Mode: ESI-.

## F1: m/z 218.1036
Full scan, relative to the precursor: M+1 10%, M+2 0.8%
218.103(3870) precursor
146.082(5117) C6H12NO3- (*NC(=O)C(O)C(C)(C)CO)
88.040(10000) C3H6NO2- (C6H10O3 lost)
71.050(681) C4H7O- (*C(C)(C)CO)
71.014(1006) C3H3O2- (C6H13NO3 lost)
Annotation: [M-H]- of pantothenic acid (C9H17NO5); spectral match. CC(C)(CO)C(O)C(=O)NCCC(=O)O. Class: Organic oxygen compounds > Organooxygen compounds. RT = 1.9 min Energy setting: 30.

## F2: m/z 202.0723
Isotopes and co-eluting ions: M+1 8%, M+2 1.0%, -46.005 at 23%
202.072(9312) precursor
184.062(3591) C8H10NO4- (H2O lost)
158.975(1443)
158.082(5806) C7H12NO3- (CO2 lost)
146.047(770)
140.072(2627) C7H10NO2- (CH2O3 lost)
130.087(2722) C6H12NO2- (C2O3 lost)
128.035(10000) C5H6NO3- (C3H6O2 lost)
116.940(1641)
115.932(944)
114.092(3088) C6H12NO- (C2O4 lost)
102.936(775)
102.056(7202) C4H8NO2- (C4H4O3 lost)
73.029(5332) C3H5O2- (C5H7NO3 lost)
72.045(1705) C3H6NO- (C5H6O4 lost)
56.053(888)
Annotation: Ion formula C8H12NO5-; adduct and structure open. Class: Carboxylic acids and derivatives. (p = 1.00). RT = 1.8 min Energy setting: 30.

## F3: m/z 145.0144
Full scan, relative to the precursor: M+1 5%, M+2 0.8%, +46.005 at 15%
145.014(853) precursor
128.035(460)
110.998(218)
103.051(853)
102.056(655)
101.024(10000) C4H5O3- (CO2 lost)
73.029(890) C3H5O2- (C2O3 lost)
58.030(623)
57.035(1400) C3H5O- (C2O4 lost)
Annotation: C5H5O5-; most likely C5H6O5 as [M-H]-. No structure assigned. (p = 0.98). RT = 1.3 min Energy setting: 30.
Structure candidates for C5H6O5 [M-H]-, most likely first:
Alpha-ketoglutaric acid, O=C(O)CCC(=O)C(=O)O, p=0.38
2-(carboxymethyl)oxirane-2-carboxylic acid, O=C(O)CC1(C(=O)O)CO1, p=0.06
5-hydroxy-2,4-dioxopentanoic acid, O=C(CO)CC(=O)C(=O)O, p=0.04
oxetane-2,3-dicarboxylic acid, O=C(O)C1COC1C(=O)O, p=0.04
other, p=0.48

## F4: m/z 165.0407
165.041(10000) precursor
148.048(3550)
147.029(600) C5H7O5- (H2O lost)
136.939(337)
130.976(371)
129.019(1160) C5H5O4- (2 H2O lost)
126.031(605)
122.025(784)
121.029(1009)
108.020(721)
101.024(588) C4H5O3- (CH2O2 + H2O lost)
93.034(1741)
89.024(502) C3H5O3- (C2H4O3 lost)
86.897(296)
85.029(546) C4H5O2- (CH4O4 lost)
75.009(7148) C2H3O3- (C3H6O3 lost)
72.993(477) C2HO3- (C3H8O3 lost)
72.009(685)
71.014(457) C3H3O2- (C2H6O4 lost)
70.973(287)
69.942(367)
59.014(542) C2H3O2- (C3H6O4 lost)
Annotation: Ion formula C5H9O6-; adduct and structure open. Class: Organooxygen compounds. (p = 1.00). RT = 1.1 min Energy setting: 30.

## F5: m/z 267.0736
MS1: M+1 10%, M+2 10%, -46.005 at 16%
267.073(10000) precursor
239.004(507)
223.008(315)
177.041(1015) C7H5N4O2- (C3H6O3 lost)
151.026(7368) C5H3N4O2- (C5H8O3 lost)
150.018(719)
138.056(238)
135.031(331) C5H3N4O- (C5H8O4 lost)
108.020(822) C4H2N3O- (C6H9NO4 lost)
75.877(219)
Annotation: Ion formula C10H11N4O5-; adduct and structure open. Class: Purine nucleosides. (p = 1.00). RT = 1.7 min Energy setting: 30.

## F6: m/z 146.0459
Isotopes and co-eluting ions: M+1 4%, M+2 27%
146.046(3901) precursor
129.019(2866) C5H5O4- (NH3 lost)
128.035(5327) C5H6NO3- (H2O lost)
103.059(205)
103.040(711) C4H7O3- (HNCO lost)
102.948(257)
102.056(10000) C4H8NO2- (CO2 lost)
101.024(491) C4H5O3- (CH3NO lost)
87.009(212)
85.029(1143) C4H5O2- (CH3NO2 lost)
61.988(369)
57.035(227)
Annotation: Ion formula C5H8NO4-; adduct and structure open. Class: Carboxylic acids and derivatives. (p = 1.00). RT = 1.0 min Energy setting: 30.

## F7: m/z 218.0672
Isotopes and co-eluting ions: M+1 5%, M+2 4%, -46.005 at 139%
218.067(4729) precursor
200.057(2031) C8H10NO5- (H2O lost)
188.056(465) C7H10NO5- (CH2O lost)
174.077(1951) C7H12NO4- (CO2 lost)
158.046(547) C6H8NO4- (C2H4O2 lost)
157.050(392)
156.067(443) C7H10NO3- (CH2O3 lost)
146.082(4021) C6H12NO3- (C2O3 lost)
146.046(1788) C5H8NO4- (C3H4O2 lost)
138.056(1180) C7H8NO2- (CH4O4 lost)
131.035(865) C5H7O4- (C3H5NO2 lost)
130.051(1213) C5H8NO3- (C3H4O3 lost)
128.035(6675) C5H6NO3- (C3H6O3 lost)
127.041(343)
114.056(523) C5H8NO2- (C3H4O4 lost)
112.077(441) C6H10NO- (C2H2O5 lost)
102.056(744) C4H8NO2- (C4H4O4 lost)
96.045(318)
89.024(2842) C3H5O3- (C5H7NO3 lost)
88.040(10000) C3H6NO2- (C5H6O4 lost)
87.045(542) C4H7O2- (C4H5NO4 lost)
87.009(1412) C3H3O3- (C5H9NO3 lost)
86.061(396)
84.045(969) C4H6NO- (C4H6O5 lost)
71.050(704) C4H7O- (C4H5NO5 lost)
71.014(1298) C3H3O2- (C5H9NO4 lost)
59.014(654) C2H3O2- (C6H9NO4 lost)
58.030(333)
Annotation: Ion formula C8H12NO6-; adduct and structure open. Class: Carboxylic acids and derivatives. (p = 1.00). RT = 1.3 min Energy setting: 30.

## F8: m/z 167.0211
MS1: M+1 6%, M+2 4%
167.021(10000) precursor
142.026(391)
139.040(228)
124.015(4214) C4H2N3O2- (HNCO lost)
96.020(699) C3H2N3O- (C2HNO2 lost)
80.965(260)
75.009(129)
69.009(202) C2HN2O- (C3H2N2O2 lost)
Annotation: C5H4N4O3, seen as [M-H]-; assigned to Uric acid, O=c1[nH]c(=O)c2[nH]c(O)nc2[nH]1. Class: Imidazopyrimidines. (p = 0.95). RT = 1.0 min Energy setting: 30.
Structure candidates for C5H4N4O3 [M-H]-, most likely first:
Uric acid, O=c1[nH]c(=O)c2[nH]c(O)nc2[nH]1, p=0.95
other, p=0.05

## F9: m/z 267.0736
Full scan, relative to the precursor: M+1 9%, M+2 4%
267.073(6626) precursor
177.042(704) C7H5N4O2- (C3H6O3 lost)
151.026(10000) C5H3N4O2- (C5H8O3 lost)
150.018(541)
108.020(355)
Annotation: C10H11N4O5-; most likely C10H12N4O5 as [M-H]-. No structure assigned. Class: Purine nucleosides. (p = 1.00). RT = 2.0 min Energy setting: 30.
Structure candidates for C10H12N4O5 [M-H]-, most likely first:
O=c1[nH]c(=O)c2ncn(C3CC(O)C(CO)O3)c2[nH]1, p=0.14
xanthosine, O=c1nc(O)c2c(ncn2C2CC(O)C(CO)O2)[nH]1, p=0.11
O=c1[nH]c2ncn(C3CC(O)C(CO)O3)c(=O)c2[nH]1, p=0.04
other, p=0.71

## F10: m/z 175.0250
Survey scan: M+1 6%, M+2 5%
175.025(1329) precursor
158.018(260)
157.050(363)
157.014(10000) C6H5O5- (H2O lost)
131.035(789) C5H7O4- (CO2 lost)
113.024(1512) C5H5O3- (CH2O3 lost)
87.045(2344) C4H7O2- (C2O4 lost)
87.009(248)
71.014(327) C3H3O2- (C3H4O4 lost)
69.035(2043) C4H5O- (C2H2O5 lost)
Annotation: [M-H]-, C6H8O6, O=C(O)CC(CC(=O)O)C(=O)O, Tricarballylic acid [level 2] A positional isomer or stereoisomer could give the same spectrum. Compound class: Carboxylic acids and derivatives. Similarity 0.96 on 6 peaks. RT = 1.6 min Energy setting: 30.

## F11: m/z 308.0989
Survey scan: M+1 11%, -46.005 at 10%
308.101(948) precursor
227.936(232)
170.046(1483) C7H8NO4- (C4H10O5 lost)
146.082(533)
146.046(219)
119.035(587) C4H7O4- (C7H11NO5 lost)
101.024(401) C4H5O3-
98.061(899) C5H8NO-
87.009(10000) C3H3O3-
65.891(216)
61.988(327)
Annotation: C11H19NO9, seen as [M-H]-. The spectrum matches N-acetylneuraminate, O=C(C)NC1C(O)CC(O)(C(=O)O)OC1C(O)C(O)CO (MSI level 2). The isomer Aceneuramic acid (CC(=O)NC(C(O)CC(=O)C(=O)O)C(O)C(O)C(O)CO) fits about as well. Compound class: Organic oxygen compounds > Organooxygen compounds. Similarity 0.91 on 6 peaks. RT = 1.1 min Energy setting: 30.

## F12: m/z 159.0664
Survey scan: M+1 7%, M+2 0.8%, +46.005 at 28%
159.066(10000) precursor
157.051(2034)
144.006(328)
141.056(201) C7H9O3- (H2O lost)
130.983(178)
121.030(94)
116.017(190)
115.039(112) C5H7O3- (C2H4O lost)
113.061(2168) C6H9O2- (CH2O2 lost)
97.066(115) C6H9O- (CH2O3 lost)
95.050(144) C6H7O- (CH2O2 + H2O lost)
85.066(169) C5H9O- (C2H2O3 lost)
83.050(448) C5H7O- (C2H4O3 lost)
73.002(80)
59.014(134) C2H3O2- (C5H8O2 lost)
51.949(83)
Annotation: Ion formula C7H11O4-; adduct and structure open. (p = 1.00). RT = 1.6 min Energy setting: 30.

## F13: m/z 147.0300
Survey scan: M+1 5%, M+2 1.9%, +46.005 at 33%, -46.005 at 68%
147.030(1770) precursor
129.019(10000) C5H5O4- (H2O lost)
103.059(1497)
103.040(2153) C4H7O3- (CO2 lost)
102.949(2673)
101.024(1542) C4H5O3- (CH2O2 lost)
87.925(1370)
87.008(889) C3H3O3- (C2H4O2 lost)
85.029(2717) C4H5O2- (CH2O3 lost)
72.993(544) C2HO3- (C3H6O2 lost)
66.074(577)
61.988(7285)
58.959(569)
57.034(984) C3H5O- (C2H2O4 lost)
Annotation: Ion formula C5H7O5-; adduct and structure open. Class: Hydroxy acids and derivatives. (p = 1.00). RT = 1.1 min Energy setting: 30.

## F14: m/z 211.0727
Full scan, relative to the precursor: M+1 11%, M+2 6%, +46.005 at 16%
211.073(8452) precursor
167.082(10000) C8H11N2O2- (CO2 lost)
138.935(715)
123.045(869) C7H7O2- (C2H4N2O2 lost)
96.045(1632) C5H6NO- (C4H5NO3 lost)
79.011(736)
77.057(659)
Annotation: C9H11N2O4-; most likely C9H12N2O4 as [M-H]-. No structure assigned. (p = 0.88). RT = 2.1 min Energy setting: 30.

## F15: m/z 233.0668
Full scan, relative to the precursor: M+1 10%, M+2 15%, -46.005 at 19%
233.067(10000) precursor
215.056(8389) C9H11O6- (H2O lost)
197.046(488) C9H9O5- (2 H2O lost)
189.077(753) C8H13O5- (CO2 lost)
171.066(4048) C8H11O4- (CH2O3 lost)
153.056(1307) C8H9O3- (CH4O4 lost)
145.087(985) C7H13O3- (C2O4 lost)
143.036(906) C6H7O4- (C3H6O3 lost)
132.049(2001)
127.076(2896) C7H11O2- (C2H2O5 lost)
118.076(502)
109.066(934) C7H9O- (C2H4O6 lost)
101.025(483) C4H5O3- (C5H8O4 lost)
99.905(391)
99.045(514) C5H7O2- (C4H6O5 lost)
97.066(584) C6H9O- (C3H4O6 lost)
87.009(827) C3H3O3- (C6H10O4 lost)
59.014(632) C2H3O2- (C7H10O5 lost)
58.030(699)
Annotation: Ion formula C9H13O7-; adduct and structure open. (p = 1.00). RT = 1.6 min Energy setting: 30.

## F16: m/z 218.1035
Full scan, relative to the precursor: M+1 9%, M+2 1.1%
218.103(3591) precursor
146.082(4624) C6H12NO3- (*NC(=O)C(O)C(C)(C)CO)
139.040(210)
131.035(228)
128.035(496)
89.024(212)
88.040(10000) C3H6NO2- (C6H10O3 lost)
71.050(678) C4H7O- (*C(C)(C)CO)
71.014(1010) C3H3O2- (C6H13NO3 lost)
Annotation: [M-H]-, C9H17NO5, CC(C)(CO)C(O)C(=O)NCCC(=O)O, pantothenic acid [level 2] Isomers are not excluded. (Organic oxygen compounds / Organooxygen compounds). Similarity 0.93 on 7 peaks. RT = 1.7 min Energy setting: 30.

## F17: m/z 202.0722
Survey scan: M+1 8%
202.072(10000) precursor
184.061(1400) C8H10NO4- (H2O lost)
184.025(280)
174.025(225)
158.118(118)
158.082(1242) C7H12NO3- (CO2 lost)
156.066(914) C7H10NO3- (CH2O2 lost)
156.030(746) C6H6NO4- (C2H6O lost)
146.046(197) C5H8NO4- (C3H4O lost)
140.072(1008) C7H10NO2- (CH2O3 lost)
128.035(2396) C5H6NO3- (C3H6O2 lost)
118.051(140) C4H8NO3- (C4H4O2 lost)
117.019(352) C4H5O4- (C4H7NO lost)
116.072(142) C5H10NO2- (C3H2O3 lost)
114.092(477) C6H12NO- (C2O4 lost)
112.040(317) C5H6NO2- (C3H6O3 lost)
102.056(1178) C4H8NO2- (C4H4O3 lost)
100.040(202) C4H6NO2- (C4H6O3 lost)
96.045(168) C5H6NO- (C3H6O4 lost)
88.040(150) C3H6NO2- (C5H6O3 lost)
84.045(1630) C4H6NO- (C4H6O4 lost)
74.025(333) C2H4NO2- (C6H8O3 lost)
73.029(1277) C3H5O2- (C5H7NO3 lost)
72.045(265) C3H6NO- (C5H6O4 lost)
71.014(314) C3H3O2- (C5H9NO3 lost)
69.947(140)
59.014(1384) C2H3O2- (C6H9NO3 lost)
58.006(124)
Annotation: Ion formula C8H12NO5-; adduct and structure open. Class: Carboxylic acids and derivatives. (p = 0.99). RT = 1.1 min Energy setting: 30.

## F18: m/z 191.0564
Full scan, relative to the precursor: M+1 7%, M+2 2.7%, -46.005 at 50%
191.056(9282) precursor
173.045(1753) C7H9O5- (H2O lost)
146.939(1248)
145.051(1494) C6H9O4- (CH2O2 lost)
131.034(1056) C5H7O4- (C2H4O2 lost)
129.055(4539) C6H9O3- (CH2O3 lost)
115.040(4302) C5H7O3- (C2H4O3 lost)
111.009(1624) C5H3O3- (C2H8O3 lost)
102.949(4272)
101.061(10000) C5H9O2- (C2H2O4 lost)
101.024(1984) C4H5O3- (C3H6O3 lost)
99.045(588) C5H7O2- (C2H4O4 lost)
87.045(554) C4H7O2- (C3H4O4 lost)
87.009(765) C3H3O3- (C4H8O3 lost)
85.066(596) C5H9O- (C2H2O5 lost)
85.030(785) C4H5O2- (C3H6O4 lost)
78.956(482)
72.993(1367) C2HO3- (C5H10O3 lost)
59.014(965) C2H3O2- (C5H8O4 lost)
Annotation: Ion formula C7H11O6-; adduct and structure open. (p = 1.00). RT = 1.6 min Energy setting: 30.

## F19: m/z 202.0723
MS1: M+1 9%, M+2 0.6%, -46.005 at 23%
202.072(10000) precursor
184.061(854) C8H10NO4- (H2O lost)
158.082(6001) C7H12NO3- (CO2 lost)
156.066(483) C7H10NO3- (CH2O2 lost)
156.030(390) C6H6NO4- (C2H6O lost)
140.072(5898) C7H10NO2- (CH2O3 lost)
138.056(1084) C7H8NO2- (CH2O2 + H2O lost)
130.087(1152) C6H12NO2- (C2O3 lost)
128.071(1687) C6H10NO2- (C2H2O3 lost)
128.035(662) C5H6NO3- (C3H6O2 lost)
116.072(4409) C5H10NO2- (C3H2O3 lost)
116.035(561) C4H6NO3- (C4H6O2 lost)
114.056(425) C5H8NO2- (C3H4O3 lost)
112.077(450) C6H10NO- (C2H2O4 lost)
110.061(717) C6H8NO- (C2H4O4 lost)
108.045(757) C6H6NO- (C2H6O4 lost)
100.040(3643) C4H6NO2- (C4H6O3 lost)
98.061(1537) C5H8NO- (C3H4O4 lost)
98.025(584) C4H4NO2- (C4H8O3 lost)
86.061(435) C4H8NO- (C4H4O4 lost)
85.029(823) C4H5O2- (C4H7NO3 lost)
84.045(1564) C4H6NO- (C4H6O4 lost)
74.025(1199) C2H4NO2- (C6H8O3 lost)
73.029(508) C3H5O2- (C5H7NO3 lost)
72.045(949) C3H6NO- (C5H6O4 lost)
59.014(1030) C2H3O2- (C6H9NO3 lost)
58.030(1521) C2H4NO- (C6H8O4 lost)
57.034(408) C3H5O- (C5H7NO4 lost)
Annotation: Ion formula C8H12NO5-; adduct and structure open. (p = 1.00). RT = 1.6 min Energy setting: 30.

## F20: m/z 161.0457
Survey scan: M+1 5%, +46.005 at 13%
161.046(4546) precursor
143.035(762) C6H7O4- (H2O lost)
117.056(2467) C5H9O3- (CO2 lost)
115.040(848) C5H7O3- (CH2O2 lost)
99.045(3032) C5H7O2- (CH2O3 lost)
97.029(370)
89.024(318)
87.045(2119) C4H7O2- (C2H2O3 lost)
87.009(10000) C3H3O3- (C3H6O2 lost)
85.029(620) C4H5O2- (C2H4O3 lost)
82.030(206)
81.035(1159) C5H5O- (CH4O4 lost)
73.029(795) C3H5O2- (C3H4O3 lost)
72.993(552) C2HO3- (C4H8O2 lost)
71.050(340)
71.014(1913) C3H3O2- (C3H6O3 lost)
69.035(2241) C4H5O- (C2H4O4 lost)
59.014(1244) C2H3O2- (C4H6O3 lost)
57.034(771) C3H5O- (C3H4O4 lost)
Annotation: Tentative composition C6H9O5-. (p = 0.84). RT = 1.3 min Energy setting: 30.

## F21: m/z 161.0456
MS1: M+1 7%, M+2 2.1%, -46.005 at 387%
161.046(3149) precursor
148.849(290)
144.893(353)
143.035(536) C6H7O4- (H2O lost)
117.056(1229) C5H9O3- (CO2 lost)
115.921(377)
115.077(455)
101.024(1285) C4H5O3- (C2H4O2 lost)
99.045(664) C5H7O2- (CH2O3 lost)
89.024(10000) C3H5O3- (C3H4O2 lost)
73.029(1270) C3H5O2- (C3H4O3 lost)
71.050(489) C4H7O- (C2H2O4 lost)
59.014(677) C2H3O2- (C4H6O3 lost)
Annotation: Ion formula C6H9O5-; adduct and structure open. (p = 1.00). RT = 2.0 min Energy setting: 30.

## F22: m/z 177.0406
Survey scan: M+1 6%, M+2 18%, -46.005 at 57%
177.041(4824) precursor
159.030(6284) C6H7O5- (H2O lost)
142.088(1164)
129.019(3875) C5H5O4- (CH4O2 lost)
117.019(2157) C4H5O4- (C2H4O2 lost)
115.040(3066) C5H7O3- (CH2O3 lost)
97.029(3630) C5H5O2- (CH4O4 lost)
92.079(1075)
87.045(1604) C4H7O2- (C2H2O4 lost)
87.009(6851) C3H3O3- (C3H6O3 lost)
85.029(10000) C4H5O2- (C2H4O4 lost)
81.034(1056) C5H5O- (CH4O5 lost)
73.029(1126) C3H5O2- (C3H4O4 lost)
72.993(5605) C2HO3- (C4H8O3 lost)
59.014(1389) C2H3O2- (C4H6O4 lost)
Annotation: Ion formula C6H9O6-; adduct and structure open. (p = 1.00). RT = 1.1 min Energy setting: 30.

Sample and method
Mass spectrometer: Thermo Scientific Q Exactive Plus
